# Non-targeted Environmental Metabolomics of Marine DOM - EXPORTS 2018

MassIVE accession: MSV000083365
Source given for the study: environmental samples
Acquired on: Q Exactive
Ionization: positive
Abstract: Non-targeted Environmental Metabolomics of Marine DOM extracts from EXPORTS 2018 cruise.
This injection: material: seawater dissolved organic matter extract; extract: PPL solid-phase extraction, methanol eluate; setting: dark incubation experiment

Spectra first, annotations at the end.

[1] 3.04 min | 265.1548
120.0809 | 0.030 [C8H10N+ loss of C6H11NO3]; 138.1026 | 0.019; 174.0914 | 0.024 [C11H12NO+ loss of C3H9NO2]; 177.0910 | 0.014 [C11H13O2+ loss of C3H8N2O]; 203.1188 | 0.035 [C12H15N2O+ loss of C2H6O2]; 205.0977 | 0.014 [C11H13N2O2+ loss of C3H8O]; 219.1158 | 0.032; 219.1499 | 0.027 [C13H19N2O+ loss of CH2O2]; 220.0965 | 0.019 [C12H14NO3+ loss of C2H7N]; 229.1340 | 0.130 [C14H17N2O+ loss of 2 H2O]; 233.0925 | 0.024; 233.1285 | 0.048 [C13H17N2O2+ loss of CH4O]; 237.1236 | 0.014 [C12H17N2O3+ loss of C2H4]; 247.0706 | 0.016; 247.1084 | 0.135; 247.1441 | 0.307 [C14H19N2O2+ loss of H2O]; 248.0903 | 0.016; 265.1549 | 1.000 [C14H21N2O3+ precursor]
[2] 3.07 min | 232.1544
86.0965 | 0.766 [C5H12N+ loss of C6H10O4]; 87.0806 | 0.085 [C5H11O+ loss of C6H11NO3]; 100.0756 | 0.056 [C5H10NO+ loss of C6H12O3]; 101.0598 | 0.040 [C5H9O2+ loss of C6H13NO2]; 104.1069 | 0.101 [C5H14NO+ loss of C6H8O3]; 111.0441 | 0.130 [C6H7O2+ loss of C5H15NO2]; 112.0757 | 0.060 [C6H10NO+ loss of C5H12O3]; 128.0706 | 0.142 [C6H10NO2+ loss of C5H12O2]; 129.0546 | 0.038; 137.0596 | 0.035; 140.0706 | 0.096; 168.1383 | 0.230 [C10H18NO+ loss of CH2O2 + H2O]; 169.0859 | 0.036; 186.1489 | 0.390 [C10H20NO2+ loss of CH2O2]; 196.1332 | 0.581 [C11H18NO2+ loss of 2 H2O]; 197.0812 | 0.063; 214.1437 | 1.000 [C11H20NO3+ loss of H2O]; 215.0921 | 0.043
[3] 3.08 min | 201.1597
83.0857 | 0.037 [C6H11+ loss of C4H10N2O2]; 100.1121 | 0.737 [C6H14N+ loss of C4H7NO2]; 114.0914 | 0.112; 142.1227 | 0.616 [C8H16NO+ (piece *CCCCCCNC(C)=O)]; 159.1492 | 1.000 [C8H19N2O+ loss of C2H2O]; 183.1492 | 0.065 [C10H19N2O+ loss of H2O]; 201.1597 | 0.360 [C10H21N2O2+ precursor]
[4] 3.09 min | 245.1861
83.0857 | 0.156 [C6H11+ loss of C6H14N2O3]; 86.0966 | 0.236 [C5H12N+ loss of C7H13NO3]; 100.0757 | 0.122 [C5H10NO+ loss of C7H15NO2]; 100.1120 | 0.183 [C6H14N+ loss of C6H11NO3]; 109.0649 | 0.075 [C7H9O+ loss of C5H16N2O2]; 111.0442 | 0.177 [C6H7O2+ loss of C6H18N2O]; 118.1227 | 0.087 [C6H16NO+ loss of C6H9NO2]; 128.0705 | 0.228 [C6H10NO2+ loss of C6H15NO]; 139.0755 | 0.087; 167.0707 | 0.082; 181.0860 | 0.081; 182.1537 | 0.295 [C11H20NO+ loss of CH5NO2]; 191.0696 | 0.096; 200.1644 | 0.230 [C11H22NO2+ loss of CH3NO]; 210.1488 | 0.653 [C12H20NO2+ loss of H2O + NH3]; 227.0827 | 0.179; 228.1595 | 1.000 [C12H22NO3+ loss of NH3]; 245.1863 | 0.106 [C12H25N2O3+ precursor]
[5] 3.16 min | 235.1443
119.0856 | 0.015 [C9H11+ loss of C4H8N2O2]; 145.1012 | 0.015 [C11H13+ loss of C2H6N2O2]; 147.0801 | 0.020 [C10H11O+ loss of C3H8N2O]; 159.0917 | 0.038 [C10H11N2+ loss of C3H8O2]; 161.0963 | 0.025 [C11H13O+ loss of C2H6N2O]; 174.1155 | 0.022; 177.1024 | 0.109 [C10H13N2O+ loss of C3H6O]; 189.1034 | 0.081; 189.1395 | 0.051 [C12H17N2+ loss of CH2O2]; 190.0002 | 0.033; 190.0860 | 0.017 [C11H12NO2+ loss of C2H7N]; 191.1538 | 0.019 [C12H19N2+ loss of CO2]; 202.1094 | 0.024; 203.0816 | 0.043; 217.0992 | 0.119; 217.1338 | 0.305 [C13H17N2O+ loss of H2O]; 218.0815 | 0.017; 235.1447 | 1.000 [C13H19N2O2+ precursor]

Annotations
1 (265.1548): Composition C14H21N2O3+; not identified further.
2 (232.1544): Composition C11H22NO4+; not identified further. (p = 1.00)
3 (201.1597): C10H20N2O2, seen as [M+H]+. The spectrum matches N,n'-diacetyl-1,6-diaminohexane, CC(=O)NCCCCCCNC(C)=O (MSI level 2). (Organic acids and derivatives > Carboxylic acids and derivatives)
4 (245.1861): Best ion formula, uncertain: C12H25N2O3+. (p = 0.90)
5 (235.1443): Composition C13H19N2O2+; not identified further. (p = 0.98)
